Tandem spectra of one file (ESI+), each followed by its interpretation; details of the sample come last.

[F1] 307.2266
165.1273 ... 100 = C11H17O+, 307.2265 ... 95 = C19H31O3+ precursor, 289.2159 ... 44 = C19H29O2+, 109.0647 ... 24 = C7H9O+, 81.0699 ... 14 = C6H9+, 95.0855 ... 14 = C7H11+, 107.0854 ... 13 = C8H11+, 93.0698 ... 12 = C7H9+, 261.2211 ... 12 = C18H29O+, 119.0853 ... 10 = C9H11+
Annotation: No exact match. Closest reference: FA 18:2;O3 ([M+H-2H2O]+ 293.2111), shifted by +14.0157 (+CH2). That gives C19H31O3+. The link is tentative. Retention 254 s.

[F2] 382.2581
131.0854 ... 100 = C10H11+, 81.0700 ... 97 = C6H9+, 117.0698 ... 91 = C9H9+, 91.0541 ... 90 = C7H7+, 105.0698 ... 86 = C8H9+, 93.0698 ... 85 = C7H9+, 79.0543 ... 78 = C6H7+, 145.1011 ... 78 = C11H13+, 129.0696 ... 72 = C10H9+, 151.1116 ... 71 = C10H15O+
Annotation: C21H36NO5+; most likely C21H32O5 as [M+NH4]+. No structure assigned. Retention 236 s.

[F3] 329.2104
329.2108 ... 100 = C21H29O3+ precursor, 297.1840 ... 81 = C20H25O2+, 131.0855 ... 78 = C10H11+, 57.0339 ... 75 = C3H5O+, 67.0545 ... 64 = C5H7+, 129.0697 ... 62 = C10H9+, 105.0698 ... 62 = C8H9+, 117.0697 ... 61 = C9H9+, 143.0855 ... 61 = C11H11+, 81.0700 ... 56 = C6H9+
Annotation: Ion formula C21H29O3+; adduct and structure open. Retention 242 s.

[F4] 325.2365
307.2262 ... 100 = C19H31O3+, 165.1273 ... 57 = C11H17O+, 289.2158 ... 48 = C19H29O2+, 71.0858 ... 26 = C5H11+, 99.0803 ... 23 = C6H11O+, 261.2208 ... 22 = C18H29O+, 181.1585 ... 20 = C12H21O+, 81.0700 ... 19 = C6H9+, 95.0854 ... 17 = C7H11+, 109.0647 ... 17 = C7H9O+
Annotation: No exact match. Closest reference: FA 18:2;O ([M+H]+ 297.2424), shifted by +27.9949 (+CO). Ion C19H33O4+, neutral C19H32O4. Treat the relationship as a lead only. Retention 255 s.

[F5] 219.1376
219.1378 ... 100 = C14H19O2+ precursor, 91.0542 ... 73 = C7H7+, 159.1169 ... 67 = C12H15+, 201.1273 ... 66 = C14H17O+, 183.1169 ... 65 = C14H15+, 117.0698 ... 59 = C9H9+, 131.0854 ... 53 = C10H11+, 173.1325 ... 43 = C13H17+, 157.1013 ... 40 = C12H13+, 141.0697 ... 40 = C11H9+
Annotation: Ion formula C14H19O2+; adduct and structure open. Retention 244 s.

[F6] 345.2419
327.2314 ... 100 = C22H31O2+, 81.0699 ... 82 = C6H9+, 93.0698 ... 80 = C7H9+, 131.0854 ... 79 = C10H11+, 95.0854 ... 76 = C7H11+, 91.0541 ... 73 = C7H7+, 117.0698 ... 65 = C9H9+, 79.0543 ... 65 = C6H7+, 67.0545 ... 65 = C5H7+, 105.0698 ... 64 = C8H9+
Annotation: Ion formula C22H33O3+; adduct and structure open. Retention 256 s.

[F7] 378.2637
105.0698 ... 100 = C8H9+, 91.0542 ... 93 = C7H7+, 119.0854 ... 93 = C9H11+, 131.0855 ... 85 = C10H11+, 81.0700 ... 83 = C6H9+, 117.0698 ... 82 = C9H9+, 93.0698 ... 80 = C7H9+, 143.0855 ... 79 = C11H11+, 129.0697 ... 73 = C10H9+, 79.0544 ... 72 = C6H7+
Annotation: Ion formula C22H36NO4+; adduct and structure open. Retention 240 s.

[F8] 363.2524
131.0854 ... 100 = C10H11+, 81.0699 ... 91 = C6H9+, 93.0698 ... 89 = C7H9+, 91.0541 ... 82 = C7H7+, 119.0854 ... 80 = C9H11+, 117.0697 ... 76 = C9H9+, 95.0854 ... 71 = C7H11+, 105.0698 ... 69 = C8H9+, 171.1167 ... 66 = C13H15+, 133.1010 ... 63 = C10H13+
Annotation: C22H35O4+; most likely C22H34O4 as [M+H]+. No structure assigned. Retention 251 s.

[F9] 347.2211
91.0541 ... 100 = C7H7+, 119.0854 ... 98 = C9H11+, 105.0698 ... 74 = C8H9+, 95.0854 ... 70 = C7H11+, 81.0336 ... 69 = C5H5O+, 161.1324 ... 67 = C12H17+, 111.0440 ... 62 = C6H7O2+, 189.1272 ... 62 = C13H17O+, 81.0699 ... 61 = C6H9+, 79.0543 ... 55 = C6H7+
Annotation: C21H31O4+; most likely C21H30O4 as [M+H]+. No structure assigned. Retention 237 s.

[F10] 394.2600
81.0700 ... 100 = C6H9+, 57.0340 ... 80 = C3H5O+, 93.0698 ... 79 = C7H9+, 67.0545 ... 76 = C5H7+, 79.0544 ... 67 = C6H7+, 95.0855 ... 66 = C7H11+, 91.0541 ... 64 = C7H7+, 131.0855 ... 60 = C10H11+, 119.0855 ... 57 = C9H11+, 105.0698 ... 53 = C8H9+
Annotation: C22H36NO5+; most likely C22H32O5 as [M+NH4]+. No structure assigned. Retention 243 s.

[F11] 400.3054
161.0960 ... 100 = C11H13O+, 201.1272 ... 79 = C14H17O+, 117.0698 ... 78 = C9H9+, 133.1011 ... 62 = C10H13+, 131.0854 ... 61 = C10H11+, 91.0541 ... 60 = C7H7+, 183.1167 ... 60 = C14H15+, 157.1012 ... 54 = C12H13+, 159.1167 ... 52 = C12H15+, 71.0494 ... 44 = C4H7O+
Annotation: C22H42NO5+; most likely C22H38O5 as [M+NH4]+. No structure assigned. Class: Fatty Acyls. Retention 250 s.
Possible structures for C22H38O5 [M+NH4]+ (probability): CCCCCC(=O)CCC1C(O)CC(O)C1CC=CCCCC(=O)OCC (in silico) (0.07) | CCCCCC(O)C=CC1C(OC)CC(OC)C1CC=CCCCC(=O)O (0.03) | other (0.90)

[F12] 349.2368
121.0647 ... 100 = C8H9O+, 151.1117 ... 74 = C10H15O+, 149.0597 ... 64 = C9H9O2+, 81.0336 ... 43 = C5H5O+, 105.0698 ... 42 = C8H9+, 81.0699 ... 39 = C6H9+, 69.0701 ... 37 = C5H9+, 107.0490 ... 37 = C7H7O+, 93.0698 ... 36 = C7H9+, 95.0490 ... 36 = C6H7O+
Annotation: Ion formula C21H33O4+; adduct and structure open. May be an in-source fragment. Retention 248 s.

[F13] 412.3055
81.0700 ... 100 = C6H9+, 62.0604 ... 96 = C2H8NO+, 131.0855 ... 83 = C10H11+, 91.0542 ... 67 = C7H7+, 171.1168 ... 62 = C13H15+, 117.0698 ... 60 = C9H9+, 145.1011 ... 60 = C11H13+, 121.1012 ... 58 = C9H13+, 93.0699 ... 57 = C7H9+, 95.0855 ... 56 = C7H11+
Annotation: Ion formula C23H42NO5+; adduct and structure open. Retention 237 s.

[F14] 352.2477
117.0698 ... 100 = C9H9+, 131.0855 ... 97 = C10H11+, 91.0542 ... 94 = C7H7+, 143.0855 ... 81 = C11H11+, 119.0855 ... 72 = C9H11+, 93.0698 ... 69 = C7H9+, 81.0700 ... 66 = C6H9+, 129.0698 ... 66 = C10H9+, 105.0698 ... 66 = C8H9+, 79.0544 ... 64 = C6H7+
Annotation: C20H34NO4+; most likely C20H30O4 as [M+NH4]+. No structure assigned. Retention 229 s.

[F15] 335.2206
161.0961 ... 100 = C11H13O+, 175.1480 ... 92 = C13H19+, 335.2201 ... 87 = C20H31O4+ precursor, 93.0699 ... 78 = C7H9+, 119.0855 ... 74 = C9H11+, 81.0700 ... 59 = C6H9+, 69.0701 ... 57 = C5H9+, 95.0855 ... 54 = C7H11+, 91.0542 ... 54 = C7H7+, 133.1011 ... 50 = C10H13+
Annotation: Best ion formula, uncertain: C20H31O4+. Retention 236 s.

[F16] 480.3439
104.1068 ... 100 = C5H14NO+, 184.0731 ... 14 = C5H15NO4P+, 480.3444 ... 12 = C24H51NO6P+ precursor, 86.0964 ... 12 = C5H12N+, 124.9997 ... 7 = C2H6O4P+, 60.0811 ... 4 = C3H10N+
Annotation: Ion formula C24H51NO6P+; adduct and structure open. Class: Glycerophospholipids. Retention 244 s.

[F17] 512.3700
104.1068 ... 100 = C5H14NO+, 184.0732 ... 15 = C5H15NO4P+, 512.3705 ... 13 = C25H55NO7P+ precursor, 86.0964 ... 12 = C5H12N+, 124.9997 ... 6 = C2H6O4P+, 60.0811 ... 4 = C3H10N+
Annotation: Ion formula C25H55NO7P+; adduct and structure open. Class: Glycerophospholipids. Retention 254 s.

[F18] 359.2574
131.0854 ... 100 = C10H11+, 145.1011 ... 71 = C11H13+, 117.0697 ... 60 = C9H9+, 81.0699 ... 54 = C6H9+, 91.0541 ... 52 = C7H7+, 119.0854 ... 51 = C9H11+, 95.0854 ... 50 = C7H11+, 93.0698 ... 49 = C7H9+, 143.0854 ... 47 = C11H11+, 133.1010 ... 47 = C10H13+
Annotation: Ion formula C23H35O3+; adduct and structure open. Retention 255 s.

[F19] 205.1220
163.1116 ... 100 = C11H15O+, 145.1011 ... 75 = C11H13+, 205.1221 ... 66 = C13H17O2+ precursor, 187.1117 ... 40 = C13H15O+, 147.0803 ... 39 = C10H11O+, 131.0855 ... 28 = C10H11+, 117.0698 ... 27 = C9H9+, 121.0646 ... 26 = C8H9O+, 91.0541 ... 22 = C7H7+, 135.1166 ... 20 = C10H15+
Annotation: Ion formula C13H17O2+; adduct and structure open. Retention 222 s.

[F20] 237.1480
163.1117 ... 100 = C11H15O+, 145.1012 ... 42 = C11H13+, 95.0491 ... 39 = C6H7O+, 147.0804 ... 38 = C10H11O+, 119.0855 ... 26 = C9H11+, 81.0700 ... 19 = C6H9+, 135.1167 ... 19 = C10H15+, 187.1116 ... 18 = C13H15O+, 121.0647 ... 16 = C8H9O+, 79.0544 ... 13 = C6H7+
Annotation: Ion formula C14H21O3+; adduct and structure open. Retention 221 s.

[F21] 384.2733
95.0854 ... 100 = C7H11+, 119.0855 ... 85 = C9H11+, 105.0698 ... 84 = C8H9+, 131.0854 ... 69 = C10H11+, 81.0699 ... 64 = C6H9+, 93.0698 ... 58 = C7H9+, 91.0541 ... 57 = C7H7+, 117.0698 ... 52 = C9H9+, 67.0545 ... 49 = C5H7+, 161.0959 ... 49 = C11H13O+
Annotation: Ion formula C21H38NO5+; adduct and structure open. Retention 252 s.

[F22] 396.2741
81.0699 ... 100 = C6H9+, 93.0698 ... 81 = C7H9+, 67.0545 ... 77 = C5H7+, 91.0541 ... 73 = C7H7+, 105.0698 ... 70 = C8H9+, 79.0543 ... 70 = C6H7+, 107.0854 ... 67 = C8H11+, 95.0854 ... 65 = C7H11+, 131.0854 ... 62 = C10H11+, 133.1010 ... 59 = C10H13+
Annotation: Ion formula C22H38NO5+; adduct and structure open. Retention 234 s.

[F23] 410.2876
81.0699 ... 100 = C6H9+, 238.2527 ... 97 = C16H32N+, 133.1010 ... 96 = C10H13+, 131.0855 ... 95 = C10H11+, 119.0854 ... 90 = C9H11+, 93.0698 ... 88 = C7H9+, 105.0698 ... 84 = C8H9+, 79.0543 ... 81 = C6H7+, 117.0697 ... 78 = C9H9+, 145.1010 ... 75 = C11H13+
Annotation: Ion formula C23H40NO5+; adduct and structure open. Retention 239 s.

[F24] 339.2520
321.2420 ... 100 = C20H33O3+, 303.2311 ... 39 = C20H31O2+, 151.1117 ... 38 = C10H15O+, 275.2363 ... 16 = C19H31O+, 251.2004 ... 14 = C16H27O2+, 71.0494 ... 11 = C4H7O+, 322.2453 ... 10, 81.0700 ... 10 = C6H9+, 95.0855 ... 10 = C7H11+, 109.1012 ... 9 = C8H13+
Annotation: C20H35O4+; most likely C20H34O4 as [M+H]+. No structure assigned. Retention 239 s.

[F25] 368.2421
101.0596 ... 100 = C5H9O2+, 129.0545 ... 91 = C6H9O3+, 57.0339 ... 42 = C3H5O+, 81.0700 ... 40 = C6H9+, 245.1897 ... 32 = C17H25O+, 273.1844 ... 29 = C18H25O2+, 187.1478 ... 28 = C14H19+, 67.0545 ... 28 = C5H7+, 109.1011 ... 27 = C8H13+, 79.0544 ... 26 = C6H7+
Annotation: C20H34NO5+; most likely C20H30O5 as [M+NH4]+. No structure assigned. Retention 229 s.

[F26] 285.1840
285.1842 ... 100 = C19H25O2+ precursor, 171.1167 ... 37 = C13H15+, 157.1012 ... 33 = C12H13+, 117.0697 ... 28 = C9H9+, 93.0698 ... 27 = C7H9+, 131.0854 ... 27 = C10H11+, 143.0855 ... 26 = C11H11+, 91.0541 ... 24 = C7H7+, 267.1739 ... 24 = C19H23O+, 81.0700 ... 23 = C6H9+
Annotation: Ion formula C19H25O2+; adduct and structure open. Retention 244 s.

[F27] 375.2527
93.0698 ... 100 = C7H9+, 81.0700 ... 87 = C6H9+, 131.0855 ... 84 = C10H11+, 79.0544 ... 77 = C6H7+, 95.0854 ... 77 = C7H11+, 91.0541 ... 75 = C7H7+, 105.0698 ... 75 = C8H9+, 107.0855 ... 69 = C8H11+, 119.0855 ... 69 = C9H11+, 117.0698 ... 69 = C9H9+
Annotation: C23H35O4+; most likely C23H34O4 as [M+H]+. No structure assigned. Retention 231 s.

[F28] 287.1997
287.1999 ... 100 = C19H27O2+ precursor, 131.0855 ... 49 = C10H11+, 117.0698 ... 38 = C9H9+, 145.1011 ... 32 = C11H13+, 159.1169 ... 30 = C12H15+, 91.0542 ... 24 = C7H7+, 81.0700 ... 21 = C6H9+, 173.1325 ... 20 = C13H17+, 93.0698 ... 18 = C7H9+, 79.0544 ... 17 = C6H7+
Annotation: Ion formula C19H27O2+; adduct and structure open. Retention 227 s.

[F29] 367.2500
101.0597 ... 100 = C5H9O2+, 129.0545 ... 99 = C6H9O3+, 245.1896 ... 43 = C17H25O+, 273.1844 ... 41 = C18H25O2+, 187.1480 ... 38 = C14H19+, 349.2372 ... 25 = C21H33O4+, 299.1998 ... 22 = C20H27O2+, 331.2262 ... 21 = C21H31O3+, 105.0698 ... 17 = C8H9+, 59.0496 ... 17 = C3H7O+
Annotation: Ion formula C21H35O5+; adduct and structure open. Retention 229 s.

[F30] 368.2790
93.0698 ... 100 = C7H9+, 131.0854 ... 99 = C10H11+, 145.1011 ... 95 = C11H13+, 119.0855 ... 94 = C9H11+, 81.0700 ... 92 = C6H9+, 133.1011 ... 90 = C10H13+, 95.0854 ... 74 = C7H11+, 105.0698 ... 74 = C8H9+, 91.0541 ... 70 = C7H7+, 107.0854 ... 69 = C8H11+
Annotation: C21H38NO4+; most likely C21H34O4 as [M+NH4]+. No structure assigned. Retention 242 s.

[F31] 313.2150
313.2148 ... 100 = C21H29O2+ precursor, 281.1895 ... 49 = C20H25O+, 129.0698 ... 44 = C10H9+, 263.1791 ... 41 = C20H23+, 143.0854 ... 40 = C11H11+, 239.1792 ... 36 = C18H23+, 171.1167 ... 35 = C13H15+, 95.0854 ... 34 = C7H11+, 169.1012 ... 33 = C13H13+, 157.1012 ... 32 = C12H13+
Annotation: Ion formula C21H29O2+; adduct and structure open. Retention 232 s.

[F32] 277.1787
57.0339 ... 100 = C3H5O+, 119.0854 ... 72 = C9H11+, 109.0647 ... 64 = C7H9O+, 117.0697 ... 63 = C9H9+, 91.0541 ... 61 = C7H7+, 93.0698 ... 58 = C7H9+, 169.1010 ... 53, 277.1797 ... 49 = C17H25O3+ precursor, 145.1012 ... 48 = C11H13+, 187.1115 ... 45 = C13H15O+
Annotation: Ion formula C17H25O3+; adduct and structure open. Retention 233 s.

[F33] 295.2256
277.2156 ... 100 = C18H29O2+, 67.0545 ... 83 = C5H7+, 81.0700 ... 77 = C6H9+, 93.0698 ... 71 = C7H9+, 71.0858 ... 64 = C5H11+, 95.0854 ... 58 = C7H11+, 107.0854 ... 56 = C8H11+, 97.1011 ... 55 = C7H13+, 125.0960 ... 54 = C8H13O+, 99.0803 ... 49 = C6H11O+
Annotation: Ion formula C18H31O3+; adduct and structure open. Retention 234 s.

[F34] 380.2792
131.0854 ... 100 = C10H11+, 117.0697 ... 94 = C9H9+, 91.0541 ... 92 = C7H7+, 81.0699 ... 79 = C6H9+, 93.0698 ... 70 = C7H9+, 105.0698 ... 70 = C8H9+, 119.0854 ... 69 = C9H11+, 79.0543 ... 68 = C6H7+, 145.1010 ... 66 = C11H13+, 67.0545 ... 62 = C5H7+
Annotation: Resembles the [M+NH4]+ spectrum of 7-hydroxy-1,4a-dimethyl-9-oxo-7-propan-2-yl-2,3,4,4b,5,6,10,10a-octahydrophenanthrene-1-carboxylic acid (CC(C)C1(O)C=C2C(=O)CC3C(C)(C(=O)O)CCCC3(C)C2CC1, m/z 352.2482); the precursor differs by +C2H4. Ion C22H38NO4+, neutral C22H34O4. Treat the relationship as a lead only. Retention 250 s.

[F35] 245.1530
245.1538 ... 100 = C16H21O2+ precursor, 117.0698 ... 64 = C9H9+, 131.0855 ... 61 = C10H11+, 185.1324 ... 56 = C14H17+, 143.0856 ... 43 = C11H11+, 227.1430 ... 35 = C16H19O+, 209.1326 ... 33 = C16H17+, 91.0541 ... 33 = C7H7+, 145.1010 ... 29 = C11H13+, 129.0698 ... 23 = C10H9+
Annotation: Ion formula C16H21O2+; adduct and structure open. Retention 224 s.

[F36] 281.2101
263.2010 ... 100 = C17H27O2+, 57.0703 ... 98 = C4H9+, 127.1117 ... 72 = C8H15O+, 281.2115 ... 54 = C17H29O3+ precursor, 179.1429 ... 49 = C12H19O+, 95.0854 ... 41 = C7H11+, 81.0700 ... 35 = C6H9+, 109.1012 ... 33 = C8H13+, 137.0960 ... 31 = C9H13O+, 93.0698 ... 29 = C7H9+
Annotation: Ion formula C17H29O3+; adduct and structure open. Retention 225 s.

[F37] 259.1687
259.1689 ... 100 = C17H23O2+ precursor, 131.0855 ... 70 = C10H11+, 117.0698 ... 61 = C9H9+, 145.1011 ... 35 = C11H13+, 241.1586 ... 31 = C17H21O+, 223.1481 ... 30 = C17H19+, 157.1012 ... 27 = C12H13+, 91.0542 ... 27 = C7H7+, 199.1480 ... 20 = C15H19+, 93.0698 ... 19 = C7H9+
Annotation: Ion formula C17H23O2+; adduct and structure open. Retention 230 s.

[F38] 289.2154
289.2166 ... 100 = C19H29O2+ precursor, 91.0542 ... 51 = C7H7+, 119.0855 ... 50 = C9H11+, 133.1011 ... 49 = C10H13+, 105.0698 ... 45 = C8H9+, 95.0855 ... 31 = C7H11+, 161.1323 ... 30 = C12H17+, 173.1324 ... 28 = C13H17+, 147.1168 ... 27 = C11H15+, 67.0545 ... 26 = C5H7+
Annotation: Ion formula C19H29O2+; adduct and structure open. Retention 243 s.

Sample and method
Source given for the study: environmental samples
MS platform: Q Exactive
Preparation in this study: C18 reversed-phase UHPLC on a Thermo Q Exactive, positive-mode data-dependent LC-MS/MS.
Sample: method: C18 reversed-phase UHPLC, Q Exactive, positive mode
Study: EMP 500 Metabolomics
Tags: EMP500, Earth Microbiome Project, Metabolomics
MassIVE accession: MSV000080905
